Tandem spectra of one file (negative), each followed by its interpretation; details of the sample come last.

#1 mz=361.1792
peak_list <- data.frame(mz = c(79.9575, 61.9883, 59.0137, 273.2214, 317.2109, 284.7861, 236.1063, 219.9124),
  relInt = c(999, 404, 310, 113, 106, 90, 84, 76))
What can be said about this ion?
Unknown. Collision energy 27.5.

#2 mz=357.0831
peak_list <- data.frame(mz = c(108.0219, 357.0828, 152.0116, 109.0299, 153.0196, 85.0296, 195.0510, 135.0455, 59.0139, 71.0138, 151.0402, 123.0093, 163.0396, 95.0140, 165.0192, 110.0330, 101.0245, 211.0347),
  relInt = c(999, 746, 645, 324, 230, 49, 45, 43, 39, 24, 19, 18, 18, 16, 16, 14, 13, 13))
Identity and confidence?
Assigned ions: 153.0196 C7H5O4-, 109.0299 C6H5O2-, 85.0296 C4H5O2-. Likely formula C15H18O10 ([M-H]-, ion C15H17O10-). Confidence 0.99. Collision energy 27.5.

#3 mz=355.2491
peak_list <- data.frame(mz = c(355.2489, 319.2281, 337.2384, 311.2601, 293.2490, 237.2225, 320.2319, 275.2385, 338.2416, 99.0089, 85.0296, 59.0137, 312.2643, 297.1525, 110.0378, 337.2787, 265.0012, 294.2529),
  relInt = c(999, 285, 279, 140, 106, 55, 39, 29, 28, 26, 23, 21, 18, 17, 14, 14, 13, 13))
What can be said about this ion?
Assigned ions: 337.2384 C20H33O4-, 319.2281 C20H31O3-. Likely formula C20H36O5 ([M-H]-, ion C20H35O5-). Confidence 0.99. Collision energy 27.5.
Structure candidates for C20H36O5 [M-H]-, most likely first: O=C(O)CCCCCCCCCCCCCCCC(=O)CCC(=O)O (in silico) 11% | not listed 89%

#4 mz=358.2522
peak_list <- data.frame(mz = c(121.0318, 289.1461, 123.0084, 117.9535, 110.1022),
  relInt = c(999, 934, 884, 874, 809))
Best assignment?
No confident match or formula. Collision energy 27.5.

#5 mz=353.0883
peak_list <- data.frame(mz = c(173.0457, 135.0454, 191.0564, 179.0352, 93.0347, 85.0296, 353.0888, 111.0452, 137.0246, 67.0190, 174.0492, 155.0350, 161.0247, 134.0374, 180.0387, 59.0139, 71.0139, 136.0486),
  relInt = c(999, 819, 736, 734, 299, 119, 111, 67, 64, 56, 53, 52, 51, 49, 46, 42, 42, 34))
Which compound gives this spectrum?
Assigned ions: 191.0564 C7H11O6-, 173.0457 C7H9O5-, 135.0454 C8H7O2-. [M-H]- of Cryptochlorogenic acid (C16H18O9); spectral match. O=C(C=Cc1ccc(O)c(O)c1)OC1C(O)CC(O)(C(=O)O)CC1O. Collision energy 27.5.

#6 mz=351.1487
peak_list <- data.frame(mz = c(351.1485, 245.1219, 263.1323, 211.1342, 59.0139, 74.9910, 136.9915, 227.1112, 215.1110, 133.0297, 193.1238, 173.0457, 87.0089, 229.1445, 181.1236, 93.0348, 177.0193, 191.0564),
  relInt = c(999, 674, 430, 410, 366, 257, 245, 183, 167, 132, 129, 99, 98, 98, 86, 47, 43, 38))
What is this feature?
Formula C15H28O7S ([M-H]-), rings plus double bonds: 2. No structure assigned. Collision energy 27.5.

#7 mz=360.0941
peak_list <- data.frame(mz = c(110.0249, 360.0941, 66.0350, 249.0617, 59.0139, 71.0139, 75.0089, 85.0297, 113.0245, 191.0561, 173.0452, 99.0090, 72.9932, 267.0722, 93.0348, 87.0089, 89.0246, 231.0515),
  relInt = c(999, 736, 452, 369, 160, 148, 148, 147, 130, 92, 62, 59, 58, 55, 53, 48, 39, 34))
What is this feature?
Assigned ions: 249.0617 C9H13O8-, 110.0249 C5H4NO2-, 66.0350 C4H4N-, 59.0139 C2H3O2-. The ion is C14H18NO10-. Confidence 1.00. Collision energy 27.5.

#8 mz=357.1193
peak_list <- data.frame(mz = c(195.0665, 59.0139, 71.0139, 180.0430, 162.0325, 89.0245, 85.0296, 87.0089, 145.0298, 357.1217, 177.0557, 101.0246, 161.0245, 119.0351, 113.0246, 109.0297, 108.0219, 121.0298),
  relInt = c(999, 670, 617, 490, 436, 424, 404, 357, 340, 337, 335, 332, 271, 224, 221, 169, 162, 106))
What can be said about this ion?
Main product ions: 195.0665 C10H11O4-, 71.0139 C3H3O2-, 59.0139 C2H3O2-. Likely formula C16H22O9 ([M-H]-, ion C16H21O9-). Confidence 1.00. Collision energy 27.5.

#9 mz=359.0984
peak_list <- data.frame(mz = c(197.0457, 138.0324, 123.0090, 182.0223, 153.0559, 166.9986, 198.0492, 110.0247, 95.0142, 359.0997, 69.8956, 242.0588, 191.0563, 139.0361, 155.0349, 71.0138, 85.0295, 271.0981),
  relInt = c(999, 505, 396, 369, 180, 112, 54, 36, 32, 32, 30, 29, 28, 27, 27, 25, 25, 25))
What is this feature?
Fragments: 197.0457 C9H9O5-, 153.0559 C8H9O3-. Likely formula C15H20O10 ([M-H]-, ion C15H19O10-). Class: Tannins. Confidence 0.99. Collision energy 27.5.

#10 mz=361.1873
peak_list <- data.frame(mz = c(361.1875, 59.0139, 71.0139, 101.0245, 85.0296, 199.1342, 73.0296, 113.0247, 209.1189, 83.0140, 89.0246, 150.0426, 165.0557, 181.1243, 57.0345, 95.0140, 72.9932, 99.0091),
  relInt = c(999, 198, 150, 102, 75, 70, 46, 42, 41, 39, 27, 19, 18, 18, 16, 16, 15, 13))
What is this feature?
Peaks explained: 101.0245 C4H5O3-, 85.0296 C4H5O2-, 71.0139 C3H3O2-, 59.0139 C2H3O2-. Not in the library, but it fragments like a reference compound (CC(O)C=CC1C(C)C(OC2OC(CO)C(O)C(O)C2O)C(O)CC1(C)C) offset by -28.0313 = -C2H4. That gives C17H30O8 ([M-H]-). The scaffold is a hypothesis. Collision energy 27.5.

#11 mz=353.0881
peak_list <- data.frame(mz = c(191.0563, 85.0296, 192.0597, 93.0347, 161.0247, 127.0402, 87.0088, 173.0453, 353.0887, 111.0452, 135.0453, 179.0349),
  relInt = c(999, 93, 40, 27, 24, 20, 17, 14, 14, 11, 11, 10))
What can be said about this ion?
Main product ions: 191.0563 C7H11O6-, 161.0247 C9H5O3-, 93.0347 C6H5O-, 85.0296 C4H5O2-. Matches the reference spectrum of Chlorogenic Acid. Formula C16H18O9, ion [M-H]-, structure O=C(C=Cc1ccc(O)c(O)c1)OC1CC(O)(C(=O)O)CC(O)C1O. The spectrum does not separate it from 1-Caffeoylquinic acid (O=C(C=Cc1ccc(O)c(O)c1)OC1(C(=O)O)CC(O)C(O)C(O)C1). Collision energy 27.5.

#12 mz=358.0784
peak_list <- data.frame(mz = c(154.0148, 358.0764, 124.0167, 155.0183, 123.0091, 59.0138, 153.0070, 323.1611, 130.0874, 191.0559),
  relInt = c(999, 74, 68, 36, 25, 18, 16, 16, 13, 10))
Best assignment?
Likely formula C14H17NO10 ([M-H]-, ion C14H16NO10-). Confidence 0.91. Collision energy 27.5.

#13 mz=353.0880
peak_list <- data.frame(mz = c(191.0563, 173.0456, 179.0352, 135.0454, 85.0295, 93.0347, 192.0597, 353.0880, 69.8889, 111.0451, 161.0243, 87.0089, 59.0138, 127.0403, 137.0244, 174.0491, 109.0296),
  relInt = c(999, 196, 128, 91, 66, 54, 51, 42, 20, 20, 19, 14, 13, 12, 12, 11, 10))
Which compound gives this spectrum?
Fragments: 191.0563 C7H11O6-, 179.0352 C9H7O4-, 173.0456 C7H9O5-, 135.0454 C8H7O2-. [M-H]- of C16H18O9: Chlorogenic Acid, O=C(C=Cc1ccc(O)c(O)c1)OC1CC(O)(C(=O)O)CC(O)C1O. Class: Organooxygen compounds. Confidence 0.90. Collision energy 27.5.
Structure candidates for C16H18O9 [M-H]-, most likely first: Chlorogenic Acid, O=C(C=Cc1ccc(O)c(O)c1)OC1CC(O)(C(=O)O)CC(O)C1O 90% | not listed 10%

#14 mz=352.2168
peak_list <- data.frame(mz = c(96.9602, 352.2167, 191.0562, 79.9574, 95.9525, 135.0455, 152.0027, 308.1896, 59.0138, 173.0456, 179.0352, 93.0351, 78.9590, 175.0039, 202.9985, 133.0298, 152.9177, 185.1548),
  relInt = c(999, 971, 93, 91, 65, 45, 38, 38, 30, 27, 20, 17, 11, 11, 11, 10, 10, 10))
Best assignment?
Assigned ions: 135.0455 C8H7O2-, 96.9602 HO4S-. Likely formula C16H35NO5S ([M-H]-, ion C16H34NO5S-). Confidence 0.97. Collision energy 27.5.
Structure candidates for C16H35NO5S [M-H]-, most likely first: CCCCCCCCCCCCN(CCO)CCOS(=O)(=O)O (in silico) 20% | not listed 80%

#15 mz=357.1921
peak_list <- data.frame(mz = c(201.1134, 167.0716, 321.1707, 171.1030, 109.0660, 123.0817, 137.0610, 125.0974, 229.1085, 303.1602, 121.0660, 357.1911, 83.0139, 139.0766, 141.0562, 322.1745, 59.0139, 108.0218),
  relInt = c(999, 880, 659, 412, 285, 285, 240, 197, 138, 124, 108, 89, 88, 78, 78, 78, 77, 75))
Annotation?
Peaks explained: 321.1707 C18H25O5-, 201.1134 C10H17O4-, 171.1030 C9H15O3-, 167.0716 C9H11O3-, 123.0817 C8H11O-, 109.0660 C7H9O-. Likely formula C18H30O7 ([M-H]-, ion C18H29O7-). Confidence 0.99. Collision energy 27.5.

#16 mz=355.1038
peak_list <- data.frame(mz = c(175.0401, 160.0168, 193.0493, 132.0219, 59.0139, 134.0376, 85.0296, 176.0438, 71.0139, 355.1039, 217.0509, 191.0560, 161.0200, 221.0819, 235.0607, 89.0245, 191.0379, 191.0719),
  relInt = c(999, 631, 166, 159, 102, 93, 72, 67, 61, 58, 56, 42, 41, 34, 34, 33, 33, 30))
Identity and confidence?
Fragment formulas: 217.0509 C12H9O4-, 191.0560 C7H11O6-, 175.0401 C10H7O3-, 85.0296 C4H5O2-, 71.0139 C3H3O2-, 59.0139 C2H3O2-. Likely formula C16H20O9 ([M-H]-, ion C16H19O9-). Confidence 0.99. Collision energy 27.5.
Structure candidates for C16H20O9 [M-H]-, most likely first: COc1cc(C=CC(=O)OC2C(O)OC(CO)C(O)C2O)ccc1O 47% | HY-N2723, COc1cc(C=CC(=O)OCC2OC(O)C(O)C(O)C2O)ccc1O 4% | Feruloyl Hexoside, COc1cc(C=CC(=O)OC2OC(CO)C(O)C(O)C2O)ccc1O 4% | not listed 45%

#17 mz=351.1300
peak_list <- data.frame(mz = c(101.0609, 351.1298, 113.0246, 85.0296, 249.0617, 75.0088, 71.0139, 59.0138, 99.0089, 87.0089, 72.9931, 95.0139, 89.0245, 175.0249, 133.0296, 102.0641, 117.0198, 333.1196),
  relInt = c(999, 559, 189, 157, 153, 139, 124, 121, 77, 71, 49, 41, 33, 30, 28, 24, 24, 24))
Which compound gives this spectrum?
Peaks explained: 249.0617 C9H13O8-, 113.0246 C5H5O3-, 101.0609 C5H9O2-, 85.0296 C4H5O2-. Likely formula C14H24O10 ([M-H]-, ion C14H23O10-). Confidence 0.99. Collision energy 27.5.

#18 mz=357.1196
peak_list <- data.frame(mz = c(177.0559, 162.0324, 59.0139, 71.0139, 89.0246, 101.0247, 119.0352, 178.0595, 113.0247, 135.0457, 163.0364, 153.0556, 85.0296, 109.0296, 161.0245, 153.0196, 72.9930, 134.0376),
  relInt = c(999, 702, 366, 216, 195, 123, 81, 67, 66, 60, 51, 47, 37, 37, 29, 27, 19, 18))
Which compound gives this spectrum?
Peaks explained: 177.0559 C10H9O3-, 71.0139 C3H3O2-, 59.0139 C2H3O2-. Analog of Hydroxytyrosol 1-O-glucoside (OCC1OC(OCCc2ccc(O)c(O)c2)C(O)C(O)C1O); mass difference +42.0106, +C2H2O. Ion C16H21O9-, neutral C16H22O9. Treat the relationship as a lead only. Collision energy 27.5.

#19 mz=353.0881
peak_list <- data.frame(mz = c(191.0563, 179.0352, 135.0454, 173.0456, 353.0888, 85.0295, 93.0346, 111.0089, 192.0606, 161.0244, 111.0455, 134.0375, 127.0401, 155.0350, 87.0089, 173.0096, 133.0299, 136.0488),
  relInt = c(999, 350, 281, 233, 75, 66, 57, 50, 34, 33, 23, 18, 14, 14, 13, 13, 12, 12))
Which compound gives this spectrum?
Assigned ions: 191.0563 C7H11O6-, 179.0352 C9H7O4-, 173.0456 C7H9O5-, 135.0454 C8H7O2-. The ion is C16H17O9-. Confidence 1.00. Collision energy 27.5.

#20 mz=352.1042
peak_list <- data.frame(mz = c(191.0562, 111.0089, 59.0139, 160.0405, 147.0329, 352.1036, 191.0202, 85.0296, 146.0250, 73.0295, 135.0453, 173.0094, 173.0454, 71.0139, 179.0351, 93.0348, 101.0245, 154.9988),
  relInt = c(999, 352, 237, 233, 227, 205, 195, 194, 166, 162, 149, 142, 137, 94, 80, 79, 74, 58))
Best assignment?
Assigned ions: 191.0562 C7H11O6-, 111.0089 C5H3O3-. The ion is C16H18NO8-. Confidence 0.96. Collision energy 27.5.

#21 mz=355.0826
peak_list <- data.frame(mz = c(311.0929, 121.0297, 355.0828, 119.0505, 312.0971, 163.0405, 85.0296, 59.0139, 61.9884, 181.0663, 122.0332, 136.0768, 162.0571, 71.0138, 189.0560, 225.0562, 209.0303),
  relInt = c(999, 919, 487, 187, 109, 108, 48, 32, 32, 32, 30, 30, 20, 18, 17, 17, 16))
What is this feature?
Assigned ions: 311.0929 C18H15O5-, 121.0297 C7H5O2-. Likely formula C19H16O7 ([M-H]-, ion C19H15O7-). Confidence 0.91. Collision energy 27.5.
Structure candidates for C19H16O7 [M-H]-, most likely first: 4-[2-(4-acetylbenzoyl)oxyethoxycarbonyl]benzoic acid, CC(=O)c1ccc(C(=O)OCCOC(=O)c2ccc(C(=O)O)cc2)cc1 28% | not listed 72%

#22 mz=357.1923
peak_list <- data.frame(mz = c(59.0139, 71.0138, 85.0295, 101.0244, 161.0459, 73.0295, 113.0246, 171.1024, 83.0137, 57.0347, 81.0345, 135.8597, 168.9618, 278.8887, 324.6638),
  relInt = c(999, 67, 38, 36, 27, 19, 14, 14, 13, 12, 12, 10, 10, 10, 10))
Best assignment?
Fragments: 71.0138 C3H3O2-, 59.0139 C2H3O2-. Likely formula C18H30O7 ([M-H]-, ion C18H29O7-). Confidence 0.97. Collision energy 27.5.

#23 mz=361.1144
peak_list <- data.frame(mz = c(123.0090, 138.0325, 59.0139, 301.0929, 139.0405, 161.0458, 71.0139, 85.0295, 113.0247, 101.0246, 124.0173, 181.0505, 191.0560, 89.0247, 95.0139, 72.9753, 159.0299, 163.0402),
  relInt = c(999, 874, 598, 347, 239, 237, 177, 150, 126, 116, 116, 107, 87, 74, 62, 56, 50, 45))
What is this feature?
Main product ions: 301.0929 C13H17O8-, 139.0405 C7H7O3-, 59.0139 C2H3O2-. Likely formula C13H18O8 ([M+CH3COO]-, ion C15H21O10-). Confidence 0.98. Collision energy 27.5.

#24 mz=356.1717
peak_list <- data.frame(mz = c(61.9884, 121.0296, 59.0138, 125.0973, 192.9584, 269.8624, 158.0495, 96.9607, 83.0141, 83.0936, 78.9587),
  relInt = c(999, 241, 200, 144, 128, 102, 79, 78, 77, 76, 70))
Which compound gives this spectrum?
Peaks explained: 121.0296 C7H5O2-, 59.0138 C2H3O2-. The ion is C17H26NO7-. Confidence 0.98. Collision energy 27.5.

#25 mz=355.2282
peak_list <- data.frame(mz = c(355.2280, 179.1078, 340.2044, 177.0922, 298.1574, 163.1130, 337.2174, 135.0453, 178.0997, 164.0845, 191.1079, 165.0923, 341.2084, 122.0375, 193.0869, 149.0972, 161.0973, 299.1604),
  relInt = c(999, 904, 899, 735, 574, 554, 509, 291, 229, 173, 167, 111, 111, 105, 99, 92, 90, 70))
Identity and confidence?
Assigned ions: 179.1078 C11H15O2-, 177.0922 C11H13O2-, 163.1130 C11H15O-. Likely formula C23H32O3 ([M-H]-, ion C23H31O3-). Confidence 0.99. Collision energy 27.5.

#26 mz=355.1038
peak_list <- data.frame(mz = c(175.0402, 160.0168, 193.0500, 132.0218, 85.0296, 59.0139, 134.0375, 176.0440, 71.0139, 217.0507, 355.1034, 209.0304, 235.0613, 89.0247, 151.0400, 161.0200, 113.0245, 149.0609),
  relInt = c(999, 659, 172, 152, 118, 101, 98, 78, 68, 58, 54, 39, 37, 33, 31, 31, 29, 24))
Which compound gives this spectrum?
Main product ions: 217.0507 C12H9O4-, 193.0500 C10H9O4-, 175.0402 C10H7O3-, 85.0296 C4H5O2-, 71.0139 C3H3O2-, 59.0139 C2H3O2-. Likely formula C16H20O9 ([M-H]-, ion C16H19O9-). Confidence 1.00. Collision energy 27.5.
Structure candidates for C16H20O9 [M-H]-, most likely first: COc1cc(C=CC(=O)OC2C(O)OC(CO)C(O)C2O)ccc1O 47% | HY-N2723, COc1cc(C=CC(=O)OCC2OC(O)C(O)C(O)C2O)ccc1O 4% | Feruloyl Hexoside, COc1cc(C=CC(=O)OC2OC(CO)C(O)C(O)C2O)ccc1O 4% | not listed 45%

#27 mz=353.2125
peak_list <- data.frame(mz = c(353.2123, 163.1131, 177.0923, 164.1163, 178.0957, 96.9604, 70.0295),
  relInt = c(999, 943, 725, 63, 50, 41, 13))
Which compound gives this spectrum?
Main product ions: 177.0923 C11H13O2-, 163.1131 C11H15O-. Likely formula C23H30O3 ([M-H]-, ion C23H29O3-). Confidence 1.00. Collision energy 27.5.
Structure candidates for C23H30O3 [M-H]-, most likely first: Cc1cc(Cc2cc(C)cc(C(C)(C)C=O)c2O)c(O)c(C(C)(C)C)c1 (in silico) 10% | Cc1cc(C(C)(C)C)cc(Cc2cc(C(C)(C)C)cc(C=O)c2O)c1O 9% | Cc1cc(Cc2cc(C=O)cc(C(C)(C)C)c2O)c(O)c(C(C)(C)C)c1 (in silico) 4% | bis(3-tert-butyl-2-hydroxy-5-methylphenyl)methanone, Cc1cc(C(=O)c2cc(C)cc(C(C)(C)C)c2O)c(O)c(C(C)(C)C)c1 3% | not listed 74%

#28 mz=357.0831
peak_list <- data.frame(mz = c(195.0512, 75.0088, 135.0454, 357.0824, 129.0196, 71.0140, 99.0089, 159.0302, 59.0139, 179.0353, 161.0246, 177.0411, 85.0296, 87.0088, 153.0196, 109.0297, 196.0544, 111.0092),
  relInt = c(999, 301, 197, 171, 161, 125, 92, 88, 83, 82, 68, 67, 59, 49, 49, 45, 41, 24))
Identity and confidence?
Likely formula C15H18O10 ([M-H]-, ion C15H17O10-). Confidence 0.99. Collision energy 27.5.
Structure candidates for C15H18O10 [M-H]-, most likely first: O=C(C=Cc1ccc(O)c(O)c1)OC(C(=O)O)C(O)C(O)C(O)CO (in silico) 12% | O=C(C=Cc1ccc(O)c(O)c1)OCC(O)C(O)C(O)C(O)C(=O)O (in silico) 7% | O=C(C=Cc1ccc(O)c(O)c1)OC(=O)C(O)C(O)C(O)C(O)CO 4% | not listed 77%

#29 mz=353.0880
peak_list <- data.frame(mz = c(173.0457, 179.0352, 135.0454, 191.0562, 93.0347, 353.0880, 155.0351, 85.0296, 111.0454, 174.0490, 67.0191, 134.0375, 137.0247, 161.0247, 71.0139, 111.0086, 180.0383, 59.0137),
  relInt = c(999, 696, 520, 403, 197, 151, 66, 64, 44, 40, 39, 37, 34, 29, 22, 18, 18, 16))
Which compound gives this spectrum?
Fragments: 191.0562 C7H11O6-, 179.0352 C9H7O4-, 173.0457 C7H9O5-, 135.0454 C8H7O2-. [M-H]-, C16H18O9, O=C(C=Cc1ccc(O)c(O)c1)OC1C(O)CC(O)(C(=O)O)CC1O, Cryptochlorogenic acid [level 2]. Collision energy 27.5.

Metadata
Organism listed for the study: Phyllostachys edulis
MS platform: Q Exactive
Dataset: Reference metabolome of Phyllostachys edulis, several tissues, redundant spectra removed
